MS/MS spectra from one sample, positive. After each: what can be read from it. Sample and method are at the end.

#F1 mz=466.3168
data = {133.085: 3, 147.118: 4, 158.082: 4, 159.117: (5, "C12H15+"), 161.130: 4, 173.130: 4, 185.132: (5, "C14H17+"), 199.148: (4, "C15H19+"), 209.135: 9, 211.151: 5, 213.163: (5, "C16H21+"), 223.145: 3, 227.142: (9, "C16H19O+"), 227.181: 4, 319.244: 7, 337.252: (33, "C24H33O+"), 338.253: 7, 355.259: 4, 412.285: 100, 413.289: 24, 414.292: 7, 430.294: (61, "C26H40NO4+"), 431.300: 15, 432.305: 3, 448.308: 21, 449.303: 4, 466.310: (7, "precursor")}
Result: [M+H]+ of glycocholic acid (C26H43NO6); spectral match. CC(CCC(=O)NCC(=O)O)C1CCC2C3C(O)CC4CC(O)CCC4(C)C3CC(O)C12C. RT = 4.1 min

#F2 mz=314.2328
data = {84.088: 1, 85.028: (41, "C4H5O2+"), 86.031: 3, 95.085: (3, "C7H11+"), 109.100: 1, 112.121: 1, 135.099: 1, 135.115: 2, 144.102: 4, 153.129: 4, 157.050: 4, 158.050: 1, 171.137: 2, 185.173: 1, 195.960: 1, 253.143: 2, 255.158: (13, "C14H23O4+"), 256.142: 2, 277.191: 1, 277.217: 4, 286.797: 1, 291.690: 1, 295.223: 2, 309.282: 1, 312.216: 5, 314.233: (100, "precursor")}
Result: Fragments are those of a acylcarnitine. Mass fits CAR 10:1, C17H31NO4, as [M+H]+. RT = 4.3 min

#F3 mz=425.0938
data = {89.058: 4, 126.054: (2, "C6H8NO2+"), 133.088: 6, 159.126: 2, 188.079: 2, 209.020: 4, 217.040: 2, 218.015: 2, 225.028: 6, 236.029: 4, 237.021: (4, "C9H3F2N4O2+"), 253.029: 3, 255.103: 2, 269.147: 2, 281.026: 4, 301.028: 40, 302.031: 6, 303.034: 3, 324.069: (2, "C13H9F3N5O2+"), 351.227: 3, 370.733: 2, 387.248: 3, 407.081: (7, "C15H10F3N8O3+"), 407.276: 2, 408.090: 2, 423.190: 6, 423.293: 3, 425.092: (100, "precursor")}
Result: Formula only (level 4): ion C15H12F3N8O4+; adduct uncertain. RT = 4.1 min

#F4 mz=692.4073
data = {87.043: (9, "C4H7O2+"), 89.059: (22, "C4H9O2+"), 90.063: 1, 99.044: (6, "C5H7O2+"), 111.043: (5, "C6H7O2+"), 125.060: (3, "C7H9O2+"), 129.054: (4, "C6H9O3+"), 131.071: 2, 133.086: (27, "C6H13O3+"), 155.069: (8, "C8H11O3+"), 173.080: (2, "C8H13O4+"), 175.096: (2, "C8H15O4+"), 177.112: (11, "C8H17O4+"), 199.095: (2, "C10H15O4+"), 221.142: 2, 239.149: (2, "C10H23O6+"), 243.121: (3, "C12H19O5+"), 261.132: (2, "C12H21O6+"), 265.166: 1, 283.174: (2, "C12H27O7+"), 287.149: (2, "C14H23O6+"), 349.185: 1, 481.257: 1, 631.354: 2, 675.379: (35, "C30H59O16+"), 676.384: 12, 677.384: 2, 692.407: (100, "precursor")}
Result: Likely formula C30H58O16 ([M+NH4]+, ion C30H62NO16+). Confidence 0.92. RT = 3.2 min.
Candidates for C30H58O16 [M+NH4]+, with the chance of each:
  8% OCCOCCOCCOCCOCCOCCOC1COC2C(OCCOCCOCCOCCOCCOCCO)COC12 (in silico)
  4% O=C(O)CCCCC(=O)OCCOCCOCCOCCOCCOCCOCCOCCOCCOCCOCCOCCO
  3% O=C(CCCCC(=O)OCCOCCOCCOCCOCCOCCO)OCCOCCOCCOCCOCCOCCO (in silico)
  85% none of these

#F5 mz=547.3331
data = {87.044: (8, "C4H7O2+"), 89.059: (73, "C4H9O2+"), 90.063: 3, 103.038: (22, "C4H7O3+"), 131.069: (7, "C6H11O3+"), 133.085: (100, "C6H13O3+"), 134.089: 5, 147.064: 4, 175.096: (5, "C8H15O4+"), 177.112: (56, "C8H17O4+"), 178.116: 6, 191.090: (4, "C8H15O5+"), 221.138: (17, "C10H21O5+"), 235.117: (4, "C10H19O6+"), 265.166: 10, 283.175: 3, 309.191: 7, 353.216: (5, "C16H33O8+"), 459.280: 4, 485.261: 4, 503.307: 4, 531.266: 15, 532.269: 3, 547.333: (100, "precursor")}
Result: The ion is C24H51O13+. Class: Organooxygen compounds. Confidence 0.99. RT = 3.1 min

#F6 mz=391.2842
data = {119.085: (5, "C9H11+"), 145.102: 4, 147.116: (8, "C11H15+"), 159.115: 4, 173.132: 4, 199.146: 4, 213.163: (8, "C16H21+"), 247.173: 3, 319.245: 3, 337.253: 14, 355.263: (100, "C24H35O2+"), 356.267: 24, 373.275: 24, 374.279: 5, 391.283: (3, "precursor")}
Result: The ion is C24H39O4+. Class: Steroids and steroid derivatives. Confidence 1.00. RT = 4.2 min

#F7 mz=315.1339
data = {158.098: 8, 167.074: 14, 183.091: (11, "C12H11N2+"), 184.102: 11, 199.123: (18, "C13H15N2+"), 210.091: (27, "C14H12NO+"), 211.095: 11, 212.094: (23, "C13H12N2O+•"), 213.102: (16, "C13H13N2O+"), 214.111: 8, 224.106: (14, "C15H14NO+"), 225.105: 18, 226.111: 14, 227.118: (100, "C14H15N2O+"), 228.121: 14, 240.089: (11, "C14H12N2O2+•"), 253.131: 9, 255.112: (69, "C15H15N2O2+"), 269.127: (44, "C16H17N2O2+"), 270.127: 14, 271.106: (10, "C15H15N2O3+"), 272.113: 14, 287.137: (67, "C16H19N2O3+"), 288.142: 10, 297.123: (84, "C17H17N2O3+"), 298.128: 14, 299.140: 45, 315.134: (91, "precursor")}
Result: Likely formula C17H18N2O4 ([M+H]+, ion C17H19N2O4+). Confidence 0.91. RT = 4.1 min.
Candidates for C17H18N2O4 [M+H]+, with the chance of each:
  18% C=CC1=C(C)C(=O)NC1=Cc1[nH]c(C=O)c(CCC(=O)O)c1C
  9% C=CC1=C(C)C(=Cc2[nH]c(C=O)c(CCC(=O)O)c2C)NC1=O
  73% none of these

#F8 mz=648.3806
data = {87.043: (4, "C4H7O2+"), 89.059: (13, "C4H9O2+"), 99.042: 3, 111.043: (2, "C6H7O2+"), 129.053: 2, 133.085: (14, "C6H13O3+"), 155.070: (5, "C8H11O3+"), 177.112: (6, "C8H17O4+"), 221.136: 2, 335.154: 2, 631.353: (55, "C28H55O15+"), 632.357: 18, 633.359: 4, 648.380: (100, "precursor")}
Result: Likely formula C28H54O15 ([M+NH4]+, ion C28H58NO15+). Confidence 0.94. RT = 3.1 min.
Candidates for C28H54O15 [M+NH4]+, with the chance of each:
  8% OCCOCCOCCOCCOCCOCCOC1COC2C(OCCOCCOCCOCCOCCO)COC12 (in silico)
  5% O=C(O)CCCCC(=O)OCCOCCOCCOCCOCCOCCOCCOCCOCCOCCOCCO
  87% none of these

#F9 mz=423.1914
data = {89.058: 1, 100.075: (10, "C5H10NO+"), 133.086: 1, 167.070: (4, "C9H11O3+"), 168.077: (1, "C9H12O3+•"), 178.029: 1, 180.079: 1, 183.068: (6, "C12H9NO+•"), 184.074: (5, "C12H10NO+"), 193.092: 1, 194.095: (6, "C14H12N+"), 195.101: 2, 196.076: (3, "C13H10NO+"), 196.097: (2, "C10H14NO3+"), 197.079: 2, 210.090: (3, "C14H12NO+"), 222.091: (11, "C15H12NO+"), 223.091: 2, 224.128: (3, "C12H18NO3+"), 225.128: 1, 238.084: (2, "C15H12NO2+"), 240.123: (11, "C12H18NO4+"), 241.129: 1, 256.121: 1, 283.144: (8, "C17H19N2O2+"), 284.142: (1, "C21H18N+"), 299.137: (1, "C17H19N2O3+"), 423.191: (100, "precursor")}
Result: Best formula C24H26N2O5 as [M+H]+; not identified further. RT = 3.9 min

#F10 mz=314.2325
data = {84.879: 2, 85.028: (45, "C4H5O2+"), 86.030: 3, 107.085: 2, 121.069: 2, 135.116: (5, "C10H15+"), 144.102: (8, "C7H14NO2+"), 151.110: 2, 157.051: 3, 159.104: 2, 161.093: 2, 164.065: 2, 191.086: 3, 193.070: 3, 213.107: 2, 227.119: 2, 240.154: 2, 253.143: 4, 255.117: 4, 255.160: 16, 269.141: 2, 287.137: 5, 289.145: 2, 297.118: 2, 308.961: 2, 312.185: 2, 312.217: 5, 314.232: (100, "precursor")}
Result: The ion is C17H32NO4+. Class: Fatty Acyls. Confidence 0.98. RT = 4.3 min

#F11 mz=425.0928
data = {126.053: 4, 209.026: 5, 218.018: 6, 236.023: 3, 301.029: (85, "C11H6F3N3O4+•"), 302.030: 10, 407.080: (7, "C15H10F3N8O3+"), 408.081: 4, 423.194: 12, 425.093: (100, "precursor")}
Result: Formula C15H11F3N8O4 ([M+H]+), rings plus double bonds: 13. No structure assigned. RT = 4.1 min

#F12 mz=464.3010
data = {157.102: (5, "C12H13+"), 158.080: (5, "C7H12NO3+"), 169.101: (4, "C13H13+"), 171.115: 4, 183.117: (6, "C14H15+"), 185.132: (4, "C14H17+"), 199.146: 5, 209.131: (8, "C16H17+"), 227.142: (19, "C16H19O+"), 235.148: (6, "C18H19+"), 253.158: (11, "C18H21O+"), 301.029: 5, 317.227: 17, 318.231: 4, 335.237: (69, "C24H31O+"), 336.240: 15, 353.247: (17, "C24H33O2+"), 354.251: 4, 371.260: 8, 410.269: (50, "C26H36NO3+"), 411.274: 11, 428.280: 67, 429.282: 20, 446.103: 4, 446.290: (100, "C26H40NO5+"), 447.293: 28, 448.294: 7, 464.302: (21, "precursor")}
Result: Likely formula C26H41NO6 ([M+H]+, ion C26H42NO6+). Class: Steroids and steroid derivatives. Confidence 0.96. RT = 4.1 min.
Candidates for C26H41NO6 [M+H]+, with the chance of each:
  44% 7-oxo-glycodeoxycholate, CC(CCC(=O)NCC(=O)O)C1CCC2C3C(=O)CC4CC(O)CCC4(C)C3CC(O)C12C
  56% none of these

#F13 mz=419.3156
data = {95.088: 6, 123.117: (7, "C9H15+"), 133.101: (17, "C10H13+"), 143.082: 9, 145.103: 9, 159.120: 11, 163.116: 8, 171.122: 6, 184.026: 6, 185.132: (6, "C14H17+"), 189.166: 9, 197.135: 7, 199.147: (24, "C15H19+"), 211.147: (8, "C16H19+"), 213.162: 11, 215.179: (7, "C16H23+"), 224.131: 7, 225.163: (8, "C17H21+"), 239.105: 7, 239.179: 7, 253.037: 6, 253.195: 12, 383.259: 11, 383.293: (12, "C26H39O2+"), 401.264: 8, 401.303: (100, "C26H41O3+"), 402.311: (28, "C26H42O3+•"), 419.313: (22, "precursor")}
Result: The ion is C26H43O4+. Confidence 0.99. RT = 4.3 min

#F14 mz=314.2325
data = {85.028: (43, "C4H5O2+"), 85.065: 2, 111.116: (3, "C8H15+"), 144.101: (2, "C7H14NO2+"), 153.133: 2, 157.051: 3, 249.189: 2, 253.143: 4, 255.158: (14, "C14H23O4+"), 312.215: 11, 312.258: 1, 314.233: (100, "precursor")}
Result: [M+H]+ of CAR 10:1, C17H31NO4 (rule-based lipid annotation). Double-bond position and branching are not determined. RT = 4.3 min

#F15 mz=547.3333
data = {87.043: (6, "C4H7O2+"), 89.059: (66, "C4H9O2+"), 90.062: 3, 131.069: (5, "C6H11O3+"), 133.085: (85, "C6H13O3+"), 134.089: 6, 175.096: (5, "C8H15O4+"), 177.112: (58, "C8H17O4+"), 178.115: 5, 219.122: 3, 221.138: (21, "C10H21O5+"), 265.164: (13, "C12H25O6+"), 283.175: 3, 309.191: (10, "C14H29O7+"), 327.201: (4, "C14H31O8+"), 353.216: (7, "C16H33O8+"), 371.228: 3, 397.243: (4, "C18H37O9+"), 415.254: 3, 459.280: 5, 503.306: (7, "C22H47O12+"), 547.333: (100, "precursor")}
Result: The ion is C24H51O13+. Class: Organooxygen compounds. Confidence 0.99. RT = 3.1 min

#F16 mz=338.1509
data = {80.054: 10, 87.044: (4, "C4H7O2+"), 89.059: 64, 102.067: 13, 111.073: 3, 124.080: 11, 133.085: 55, 146.095: (6, "C10H12N+"), 148.056: (3, "C9H7FN+"), 149.060: (3, "C6H10FO3+"), 155.098: 16, 163.065: (4, "C9H8FN2+"), 165.081: (4, "C9H10FN2+"), 169.075: (3, "C11H9N2+"), 177.084: 3, 177.112: 26, 189.081: (5, "C11H10FN2+"), 191.097: (5, "C11H12FN2+"), 195.092: (10, "C10H12FN2O+"), 199.126: 6, 209.107: 2, 215.118: 2, 221.139: 5, 235.124: (10, "C13H16FN2O+"), 241.099: 4, 294.160: (3, "C15H21FN3O2+"), 296.141: 17, 338.151: (100, "precursor")}
Result: Likely formula C16H20FN3O4 ([M+H]+, ion C16H21FN3O4+). Confidence 0.99. RT = 3.3 min

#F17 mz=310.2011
data = {79.053: 2, 83.048: 2, 85.027: (55, "C4H5O2+"), 86.030: 3, 93.069: (3, "C7H9+"), 121.101: (4, "C9H13+"), 131.086: (6, "C10H11+"), 144.101: (6, "C7H14NO2+"), 149.099: 3, 151.113: 3, 251.126: (7, "C14H19O4+"), 252.131: 5, 310.203: (100, "precursor")}
Result: acylcarnitine; CAR 10:3; C17H27NO4; [M+H]+. The chain is known only by its carbons and double bonds. RT = 4.1 min

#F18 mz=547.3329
data = {87.043: (6, "C4H7O2+"), 89.059: (70, "C4H9O2+"), 90.062: 3, 131.070: (5, "C6H11O3+"), 133.085: (87, "C6H13O3+"), 134.089: 6, 175.096: (6, "C8H15O4+"), 177.111: (60, "C8H17O4+"), 178.115: 6, 221.138: (23, "C10H21O5+"), 265.164: (14, "C12H25O6+"), 283.174: 3, 309.190: (10, "C14H29O7+"), 327.200: (4, "C14H31O8+"), 353.216: (7, "C16H33O8+"), 371.227: 3, 397.243: (4, "C18H37O9+"), 415.255: 3, 459.280: (4, "C20H43O11+"), 503.305: (6, "C22H47O12+"), 547.332: (100, "precursor")}
Result: The ion is C24H51O13+. Class: Organooxygen compounds. Confidence 0.99. RT = 3.1 min

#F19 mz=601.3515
data = {87.042: 3, 89.059: 17, 124.081: 4, 129.101: (6, "C6H13N2O+"), 133.084: 15, 155.098: 5, 166.089: 4, 175.095: 3, 177.113: 9, 199.125: 4, 210.116: 6, 221.138: 8, 299.144: (4, "C10H23N2O8+"), 485.371: 31, 486.376: 12, 503.384: (100, "C30H51N2O4+"), 504.388: 27, 505.389: 6, 521.394: (12, "C30H53N2O5+")}
Result: Likely formula C30H52N2O8S ([M+H]+, ion C30H53N2O8S+). Class: Steroids and steroid derivatives. Confidence 0.95. RT = 4.1 min

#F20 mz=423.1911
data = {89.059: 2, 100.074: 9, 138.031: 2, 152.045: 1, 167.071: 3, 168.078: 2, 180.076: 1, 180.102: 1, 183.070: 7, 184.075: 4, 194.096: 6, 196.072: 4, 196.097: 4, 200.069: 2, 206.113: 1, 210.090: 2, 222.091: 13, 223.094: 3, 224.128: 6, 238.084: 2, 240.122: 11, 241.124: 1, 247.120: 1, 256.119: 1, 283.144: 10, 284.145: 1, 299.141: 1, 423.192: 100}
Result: Unassigned. RT = 3.8 min

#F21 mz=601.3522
data = {130.084: 5, 133.086: 4, 147.113: (6, "C6H15N2O2+"), 177.111: 5, 299.139: 8, 321.257: 5, 339.269: (4, "C21H39OS+"), 485.375: (35, "C27H53N2O3S+"), 486.379: 16, 487.382: 4, 503.384: (100, "C30H51N2O4+"), 504.390: 32, 505.386: 5, 521.395: 4}
Result: Likely formula C30H52N2O8S ([M+H]+, ion C30H53N2O8S+). Class: Steroids and steroid derivatives. Confidence 0.96. RT = 4.1 min

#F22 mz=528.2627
data = {80.055: 5, 89.059: (31, "C4H9O2+"), 133.085: (30, "C6H13O3+"), 144.075: 9, 146.094: 6, 157.098: 5, 158.083: 8, 159.118: 10, 171.117: (8, "C13H15+"), 177.112: (23, "C8H17O4+"), 188.107: (5, "C12H14NO+"), 209.129: 7, 221.138: (9, "C10H21O5+"), 223.148: (6, "C17H19+"), 227.142: (6, "C16H19O+"), 227.178: 5, 265.165: 5, 295.240: 5, 319.240: (17, "C24H31+"), 337.251: (33, "C24H33O+"), 338.256: 6, 412.286: (100, "C23H42NO3S+"), 413.290: 27, 414.295: 8, 430.296: 23, 431.306: 5, 510.247: 11, 525.296: 7}
Result: The ion is C26H42NO8S+. Class: Steroids and steroid derivatives. Confidence 0.98. RT = 4.0 min

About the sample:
Species: Homo sapiens
MS platform: maXis impact HD
Preparation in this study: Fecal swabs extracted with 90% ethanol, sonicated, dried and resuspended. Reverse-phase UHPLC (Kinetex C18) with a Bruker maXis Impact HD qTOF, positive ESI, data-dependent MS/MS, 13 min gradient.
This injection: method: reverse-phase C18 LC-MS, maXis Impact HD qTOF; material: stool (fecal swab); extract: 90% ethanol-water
Project: American Gut Phase 1 - Metabolomics
MassIVE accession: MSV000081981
